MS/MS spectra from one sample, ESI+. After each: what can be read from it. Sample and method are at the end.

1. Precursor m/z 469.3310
81.0701 37 C6H9+
93.0700 44 C7H9+
95.0856 44 C7H11+
107.0856 43 C8H11+
109.1013 59 C8H13+
111.0806 26 C7H11O+
121.1013 35
123.1169 29
131.0856 24
133.1013 83
135.1169 49
147.1170 34
149.0963 28
151.1119 52 C10H15O+
159.1170 34
173.1327 100
185.1325 22 C14H17+
255.2108 45 C19H27+
Call: The ion is C30H45O4+. Observed at 286 s.

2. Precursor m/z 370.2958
60.0448 20 C2H6NO+
69.0702 16 C5H9+
71.0858 18 C5H11+
81.0701 26 C6H9+
83.0857 18 C6H11+
95.0856 31 C7H11+
121.1013 23
135.1169 17
140.1071 54 C8H14NO+
141.1275 17 C9H17O+
142.1592 100 C9H20N+
172.1333 38 C9H18NO2+
183.1381 30 C11H19O2+
184.1697 18 C11H22NO+
233.2266 15 C17H29+
279.2312 14 C18H31O2+ (C3H9NO2 lost)
310.2737 33 C19H36NO2+ (C2H4O2 lost)
370.2957 92 precursor
Call: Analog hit: 8-hydroxy-8-(3-octyloxiran-2-yl)octanoic acid | CCCCCCCCC1OC1C(O)CCCCCCC(=O)O | [M+CH3CN+H]+ | delta +14.0157 | +CH2. Likely C19H36O4, observed as [M+CH3CN+H]+. Suggests one more CH2 (methylated form or homolog). Observed at 287 s.

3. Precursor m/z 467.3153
81.0701 52 C6H9+
93.0700 55 C7H9+
95.0856 47 C7H11+
107.0857 61 C8H11+
109.0650 40 C7H9O+
109.1013 58 C8H13+
121.1013 40
133.1014 100
135.1169 56
147.1170 34
149.0964 40
151.1119 39 C10H15O+
159.1171 39
173.1328 72
187.1120 53 C13H15O+
253.1952 46 C19H25+
269.1900 36 C19H25O+
467.3168 69 precursor
Call: The ion is C30H43O4+. Observed at 287 s.

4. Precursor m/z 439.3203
69.0703 52 C5H9+
81.0701 92 C6H9+
93.0700 63 C7H9+
95.0856 92 C7H11+
107.0856 80 C8H11+
109.1013 97 C8H13+
119.0857 54 C9H11+
121.1013 75
123.1169 54
133.1013 100
135.1169 71
145.1014 46
147.1169 63
149.0963 68
159.1170 54
161.1325 52 C12H17+
191.1797 46
439.3207 45 precursor
Call: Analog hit: enoxolone | CC1(C(=O)O)CCC2(C)CCC3(C)C(=CC(=O)C4C5(C)CCC(O)C(C)(C)C5CCC43C)C2C1 | [M+H-H2O]+ | delta -14.0157 | -CH2. Ion formula C29H43O3+. Treat the relationship as a lead only. Observed at 290 s.

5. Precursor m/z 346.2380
67.0546 10 C5H7+
81.0701 19 C6H9+
93.0700 15 C7H9+
95.0857 28 C7H11+
107.0856 18 C8H11+
109.1013 21 C8H13+
121.1013 16
133.1014 16
135.1169 12
147.1172 13
187.1120 100 C13H15O+
238.1718 21 C18H22+•
253.1951 29 C19H25+ (C2H7NO3 lost)
254.1987 13
269.1900 23 C19H25O+ (C2H7NO2 lost)
279.2313 16 C18H31O2+ (C3HNO lost)
305.2082 18
329.2112 55 C21H29O3+ (NH3 lost)
Call: The ion is C21H32NO3+. Class: Prenol lipids. Observed at 293 s.

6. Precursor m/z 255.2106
81.0701 2
95.0856 6 C7H11+
109.1012 3
117.0700 2
119.0857 2
131.0856 16
133.1013 2
143.0857 5 C11H11+
145.1013 4
147.1169 74
148.1203 3
159.1170 7
173.1327 100
174.1360 5
185.1327 22 C14H17+ (C5H10 lost)
199.1484 3
213.1643 2
255.2108 75 precursor
Call: The ion is C19H27+. Observed at 294 s.
Candidates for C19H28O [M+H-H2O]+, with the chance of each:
  18-Norabieta-8,11,13-trien-4-ol, CC(C)c1ccc2c(c1)CCC1C(C)(O)CCCC21C 10%
  other 90%

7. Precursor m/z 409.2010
69.0702 3 C5H9+
81.0701 7 C6H9+
93.0700 4 C7H9+
95.0857 3 C7H11+
107.0856 4 C8H11+
109.1013 8 C8H13+
131.0493 4 C9H7O+
135.1169 4
165.0184 15 C8H5O4+
179.0341 4 C9H7O4+
183.0290 12 C8H7O5+
207.0651 3 C11H11O4+
231.0655 8 C13H11O4+
269.0808 22 C16H13O4+
283.0963 3 C17H15O4+
287.1275 3 C17H19O4+
335.1279 4 C21H19O4+ (C4H10O lost)
409.2015 100 precursor
Call: Ion C25H29O5+, likely [M+H]+ of C25H28O5; structure open. Observed at 295 s.

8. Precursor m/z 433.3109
81.0701 6 C6H9+
93.0700 14 C7H9+
95.0857 7 C7H11+
105.0700 15 C8H9+
107.0856 11 C8H11+
109.1014 11 C8H13+
131.0857 22
133.1014 100
135.1169 11
145.1015 6
147.1170 10
157.1015 6 C12H13+
159.1170 7
171.1170 16 C13H15+
173.1327 34
185.1328 6 C14H17+
255.2110 8 C19H27+
433.3148 7 precursor
Call: The ion is C30H41O2+. Observed at 295 s.

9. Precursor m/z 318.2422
81.0701 21 C6H9+
95.0856 44 C7H11+
107.0856 24 C8H11+
109.1013 69 C8H13+
121.1013 25
123.1168 21
133.1013 28
135.1169 21
147.1169 31
149.0963 21
159.1171 21
191.1796 100 C14H23+
199.1482 22 C15H19+
253.1951 21 C19H25+ (CH7NO2 lost)
255.2108 73 C19H27+ (CH5NO2 lost)
271.2056 47 C19H27O+ (CH5NO lost)
272.2089 22
301.2157 79 C20H29O2+ (NH3 lost)
Call: The ion is C20H32NO2+. Observed at 296 s.

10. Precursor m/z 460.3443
69.0702 14 C5H9+
81.0701 17 C6H9+
93.0699 10 C7H9+
95.0856 23 C7H11+
107.0856 15 C8H11+
109.1013 43 C8H13+
121.1012 13
133.1013 25
135.1169 13
147.1169 15
159.1171 31
173.1326 40
185.1327 12 C14H17+
191.1796 11 C14H23+
255.2109 100 C19H27+
379.2998 11 C27H39O+ (CH7NO3 lost)
397.3109 12 C27H41O2+ (CH5NO2 lost)
407.2937 19 C28H39O2+ (2 H2O + NH3 lost)
Call: Ion C28H46NO4+, likely [M+NH4]+ of C28H42O4; structure open. Class: Steroids and steroid derivatives. Observed at 297 s.

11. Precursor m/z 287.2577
57.0704 67 C4H9+
69.0702 84 C5H9+
71.0858 48 C5H11+
81.0701 93 C6H9+
83.0857 92 C6H11+
93.0699 48 C7H9+
95.0856 91 C7H11+
97.1013 77 C7H13+
107.0856 60 C8H11+
109.1013 63 C8H13+
121.1013 86
123.1169 50
135.1169 90
149.1327 67 C11H17+
163.1483 42
219.2111 100 C16H27+ (CH8O3 lost)
237.2215 61 C16H29O+ (CH6O2 lost)
273.2057 47
Call: Ion C17H35O3+, likely [M+H]+ of C17H34O3; structure open. Class: Fatty Acyls. Observed at 299 s.
Candidates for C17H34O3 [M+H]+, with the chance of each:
  methyl 10-hydroxyhexadecanoate, CCCCCCC(O)CCCCCCCCC(=O)OC 5%
  methyl 9-hydroxyhexadecanoate, CCCCCCCC(O)CCCCCCCC(=O)OC 5%
  Methyl 16-hydroxyhexadecanoate, COC(=O)CCCCCCCCCCCCCCCO 4%
  methyl 8-hydroxyhexadecanoate, CCCCCCCCC(O)CCCCCCC(=O)OC 3%
  methyl 7-hydroxyhexadecanoate, CCCCCCCCCC(O)CCCCCC(=O)OC 3%
  other 80%

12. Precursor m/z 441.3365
69.0703 67 C5H9+
81.0701 100 C6H9+
83.0857 35 C6H11+
93.0700 39 C7H9+
95.0856 72 C7H11+
107.0856 59 C8H11+
109.1013 61 C8H13+
119.0857 38 C9H11+
121.1013 48
123.1169 39
133.1013 64
135.1169 53
145.1014 34
147.1170 40
149.1328 31 C11H17+
159.1171 36
161.1327 44 C12H17+
423.3301 40
Call: The ion is C29H45O3+. Observed at 301 s.

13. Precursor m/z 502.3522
81.0701 24 C6H9+
93.0700 35 C7H9+
95.0856 34 C7H11+
107.0856 40 C8H11+
109.1013 42 C8H13+
121.1014 34
123.1169 26
133.1013 100
135.1170 44
151.1120 32 C10H15O+
159.1172 28
173.1326 31
211.1487 28 C16H19+
253.1952 42 C19H25+
255.2112 33 C19H27+
269.1899 31 C19H25O+
271.2057 28 C19H27O+
299.2007 32 C20H27O2+
Call: The ion is C30H48NO5+. Observed at 301 s.

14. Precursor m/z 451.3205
81.0701 20 C6H9+
93.0700 33 C7H9+
95.0856 24 C7H11+
105.0700 19 C8H9+
107.0856 26 C8H11+
109.1013 25 C8H13+
121.1012 18
131.0857 18
133.1013 100
135.1169 34
145.1013 15
147.1170 19
159.1170 18
171.1169 16 C13H15+
173.1327 48
211.1485 16 C16H19+
253.1953 25
451.3246 23 precursor
Call: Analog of 3-Hydroxy-11-ursen-28,13-olide (CC1CCC23CCC4(C)C5(C)CCC6C(C)(C)C(O)CCC6(C)C5C=CC4(OC2=O)C3C1C); mass difference -4.0313, -H4. So [M+H]+ of C30H42O3. Treat the relationship as a lead only. Observed at 306 s.

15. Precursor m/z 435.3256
81.0701 38 C6H9+
93.0700 55 C7H9+
95.0856 40 C7H11+
107.0857 47 C8H11+
109.1014 73 C8H13+
119.0857 25 C9H11+
121.1013 40
123.1170 28
131.0857 43
133.1013 100
135.1170 57
145.1014 22
147.1170 37
159.1172 37
173.0963 34 C12H13O+
173.1326 57
185.1328 23 C14H17+
187.1484 24 C14H19+
Call: The ion is C30H43O2+. Observed at 307 s.

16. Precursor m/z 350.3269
57.0704 4
71.0858 4
81.0701 3
89.0599 90
95.0856 3
107.0704 6 C4H11O3+
107.0856 4
109.1013 4
121.1012 2
133.0861 13
133.1010 3
147.1171 3
151.0968 100 C6H15O4+
167.1069 3
191.1796 3
255.2111 5
273.2213 4
287.2001 3
Call: Ion C19H44NO4+, likely [M+NH4]+ of C19H40O4; structure open. Class: Organooxygen compounds. Observed at 308 s.
Candidates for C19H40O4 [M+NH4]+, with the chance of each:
  2-[2-(2-tridecoxyethoxy)ethoxy]ethanol, CCCCCCCCCCCCCOCCOCCOCCO 50%
  2-[2-(2-tridecan-2-yloxyethoxy)ethoxy]ethanol, CCCCCCCCCCCC(C)OCCOCCOCCO 9%
  other 41%

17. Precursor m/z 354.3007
67.0546 23 C5H7+
69.0703 22 C5H9+
81.0701 48 C6H9+
93.0700 22 C7H9+
95.0856 48 C7H11+
107.0857 27 C8H11+
109.1013 32 C8H13+
119.0858 20 C9H11+
121.1014 27
123.1169 19
133.1013 24
135.1171 21
147.1172 19
151.1120 32 C10H15O+
277.2161 100 C18H29O2+ (C3H11NO lost)
305.2476 20 C20H33O2+ (CH7NO lost)
309.2415 20 C19H33O3+ (C2H7N lost)
323.2589 18 C20H35O3+ (CH5N lost)
Call: The ion is C21H40NO3+. Observed at 310 s.

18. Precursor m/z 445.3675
69.0703 40 C5H9+
81.0701 44 C6H9+
83.0857 22 C6H11+
93.0700 23 C7H9+
95.0856 48 C7H11+
97.0649 100 C6H9O+
107.0856 31 C8H11+
109.0649 96 C7H9O+
109.1013 46 C8H13+
119.0856 21 C9H11+
121.1013 31
123.1170 27
133.1013 91
135.1170 30
147.1170 26
161.1326 23 C12H17+
191.1796 26 C14H23+
427.3641 30
Call: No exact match. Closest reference: Protopanaxadiol, CC(C)=CCCC(C)(O)C1CCC2(C)C1C(O)CC1C3(C)CCC(O)C(C)(C)C3CCC12C ([M+H-H2O]+ 443.3884), shifted by +1.9793 (+O -CH2). Ion formula C29H49O3+. The formula is firmer than the structure. Observed at 310 s.

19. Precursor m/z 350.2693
81.0701 5 C6H9+
95.0856 4 C7H11+
109.1013 32 C8H13+
123.1169 56
125.0962 10 C8H13O+
133.1013 10
135.1169 9
147.1169 13
151.1119 4 C10H15O+
159.1170 5
173.1326 11
199.1483 7
207.1382 7 C13H19O2+
255.2108 57 C19H27+ (C2H9NO3 lost)
256.2143 6
273.2212 22 C19H29O+ (C2H7NO2 lost)
315.2319 100 C21H31O2+ (H2O + NH3 lost)
316.2353 10
Call: Ion C21H36NO3+, likely [M+NH4]+ of C21H32O3; structure open. Observed at 311 s.
Candidates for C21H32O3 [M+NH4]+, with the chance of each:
  COC(=O)C1(C)CCCC2(C)C3CCC4(C(C)C)OC4C3=CCC12 7%
  COC(=O)C1(C)CCCC2(C)C1CC=C1C=C(C(C)C)CCC12O 5%
  other 88%

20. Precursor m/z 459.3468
69.0703 48 C5H9+
81.0701 82 C6H9+
93.0700 49 C7H9+
95.0856 100 C7H11+
105.0700 40 C8H9+
107.0857 68 C8H11+
109.1013 85 C8H13+
119.0857 42 C9H11+
121.1013 72
123.1169 55
133.1013 64
135.1169 65
147.1171 49
149.1328 47 C11H17+
159.1171 43
161.1330 34 C12H17+
173.1327 38
191.1796 85 C14H23+
Call: Ion C29H47O4+, likely [M+H]+ of C29H46O4; structure open. Class: Prenol lipids. Observed at 313 s.
Candidates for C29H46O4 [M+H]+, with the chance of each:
  Platanic acid, CC(=O)C1CCC2(C(=O)O)CCC3(C)C(CCC4C5(C)CCC(O)C(C)(C)C5CCC43C)C12 15%
  other 85%

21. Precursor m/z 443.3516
69.0703 15 C5H9+
81.0701 19 C6H9+
93.0700 10 C7H9+
95.0856 20 C7H11+
107.0856 15 C8H11+
109.1014 17 C8H13+
121.1012 12
123.1169 10
133.1013 12
135.1169 14
173.0966 12 C12H13O+
187.1120 100 C13H15O+
191.1066 10 C12H15O2+
191.1796 14 C14H23+
269.1901 12 C19H25O+
407.3337 12
425.3502 11
443.3467 11
Call: The ion is C29H47O3+. Observed at 313 s.

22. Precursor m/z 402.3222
81.0701 100 C6H9+
83.0857 30 C6H11+
93.0699 29 C7H9+
95.0856 95 C7H11+
97.1013 26 C7H13+
107.0856 37 C8H11+
109.1013 73 C8H13+
121.1013 51
123.1168 35
133.1013 47
135.1169 42
161.1327 29 C12H17+
187.1120 55 C13H15O+
191.1798 31 C14H23+
275.2366 33 C19H31O+
303.2322 43 C20H31O2+ (C2H13NO3 lost)
307.2631 74 C20H35O2+ (C2H9NO3 lost)
321.2434 36 C20H33O3+ (C2H11NO2 lost)
Call: Ion C22H44NO5+, likely [M+NH4]+ of C22H40O5; structure open. Observed at 313 s.

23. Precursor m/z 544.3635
95.0856 37 C7H11+
107.0856 29 C8H11+
109.1014 24 C8H13+
119.0857 32 C9H11+
121.1013 28
133.1014 67
135.1170 23
145.1014 25
147.1171 25
159.1171 35
173.1328 25
177.1640 23 C13H21+
187.1485 42 C14H19+
189.1641 41 C14H21+
201.1640 76 C15H21+
205.1591 69 C14H21O+
431.2951 60 C30H39O2+
449.3055 100 C30H41O3+ (C2H9NO3 lost)
Call: Ion C32H50NO6+, likely [M+NH4]+ of C32H46O6; structure open. Observed at 315 s.

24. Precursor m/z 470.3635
81.0701 16 C6H9+
95.0856 13 C7H11+
107.0856 12 C8H11+
109.1013 27 C8H13+
121.1012 14
123.1169 19
133.1013 45
135.1169 18
147.1169 18
153.1275 71 C10H17O+
159.1170 20
173.1327 100
255.2108 37 C19H27+
317.2112 32 C20H29O3+
318.2146 13
407.3316 22 C29H43O+ (CH5NO2 lost)
435.3267 18 C30H43O2+ (H2O + NH3 lost)
453.3367 26 C30H45O3+ (NH3 lost)
Call: The ion is C30H48NO3+. Observed at 317 s.

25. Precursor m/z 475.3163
69.0702 17 C5H9+
81.0701 22 C6H9+
93.0700 15 C7H9+
95.0856 25 C7H11+
107.0857 19 C8H11+
109.1014 23 C8H13+
119.0856 11 C9H11+
121.1013 16
123.1169 14
133.1014 16
135.1169 20
147.1171 11
149.1327 19 C11H17+
159.1171 10
161.1330 9 C12H17+
191.1797 29 C14H23+
315.2319 35 C21H31O2+
475.3201 100 precursor
Call: Ion C30H44NaO3+, likely [M+Na]+ of C30H44O3; structure open. This ion alone may not settle the call. Observed at 319 s.

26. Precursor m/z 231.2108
69.0702 12 C5H9+
81.0701 26 C6H9+
93.0701 20 C7H9+
95.0856 51 C7H11+
97.1012 28 C7H13+
107.0857 40 C8H11+
109.1015 28 C8H13+
121.1014 67
123.1169 24
135.1169 55
147.1165 12
149.0713 14
149.1326 43 C11H17+ (C6H10 lost)
161.1326 21 C12H17+ (C5H10 lost)
171.1168 12
175.1482 21 C13H19+ (C4H8 lost)
185.1326 13
231.2109 100 precursor
Call: The ion is C17H27+. Observed at 320 s.
Candidates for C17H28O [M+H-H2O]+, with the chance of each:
  OC1(C2CCC3CCCCC3C2)C2CCCCC21 11%
  8-(cyclohepten-1-yl)spiro[4.5]decan-8-ol, OC1(C2=CCCCCC2)CCC2(CCCC2)CC1 5%
  di(cycloocten-1-yl)methanol, OC(C1=CCCCCCC1)C1=CCCCCCC1 4%
  other 80%

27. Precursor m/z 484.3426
79.0544 7 C6H7+
81.0701 10 C6H9+
93.0700 29 C7H9+
95.0856 11 C7H11+
107.0856 27 C8H11+
109.1014 11 C8H13+
121.1014 7
133.1013 17
135.1170 100
147.1169 6
151.1119 6 C10H15O+
173.1329 8
187.1120 59 C13H15O+
253.1954 8 C19H25+
269.1896 9 C19H25O+
315.1956 99 C20H27O3+
316.1987 9
467.3134 6
Call: The ion is C30H46NO4+. Class: Prenol lipids. Observed at 322 s.

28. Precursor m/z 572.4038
72.0811 48 C4H10N+
81.0701 9 C6H9+
86.0966 34 C5H12N+
95.0857 12 C7H11+
109.1013 9 C8H13+
120.0809 100 C8H10N+
121.1013 9
133.1015 8
174.1279 24 C12H16N+
185.1651 11 C10H21N2O+
188.1435 16 C13H18N+
231.1708 17 C11H23N2O3+
287.2117 18 C18H27N2O+
314.2474 22 C21H32NO+
332.2586 28 C21H34NO2+
342.2431 10 C22H32NO2+
360.2539 38 C22H34NO3+
544.4113 14 C32H54N3O4+ (CO lost)
Call: Ion C33H54N3O5+, likely [M+H]+ of C33H53N3O5; structure open. Observed at 322 s.

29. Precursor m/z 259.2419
67.0547 17 C5H7+
69.0702 21 C5H9+
81.0701 61 C6H9+
93.0700 26 C7H9+
95.0857 73 C7H11+
107.0856 40 C8H11+
109.1013 71 C8H13+
121.1013 43
123.1170 42
135.1170 65
147.1169 20
149.1327 99 C11H17+
163.1484 55 C12H19+ (C7H12 lost)
175.1484 18 C13H19+ (C6H12 lost)
177.1639 29 C13H21+ (C6H10 lost)
189.1641 24 C14H21+ (C5H10 lost)
203.1799 28 C15H23+ (C4H8 lost)
259.2419 100 precursor
Call: The ion is C19H31+. Observed at 324 s.

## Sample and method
Source given for the study: environmental samples
Instrument: Q Exactive
Study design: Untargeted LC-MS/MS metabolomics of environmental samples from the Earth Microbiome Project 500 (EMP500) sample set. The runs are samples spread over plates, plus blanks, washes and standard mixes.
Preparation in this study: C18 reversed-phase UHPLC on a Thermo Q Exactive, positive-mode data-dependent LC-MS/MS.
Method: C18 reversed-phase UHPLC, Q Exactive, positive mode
Study: EMP 500 Metabolomics
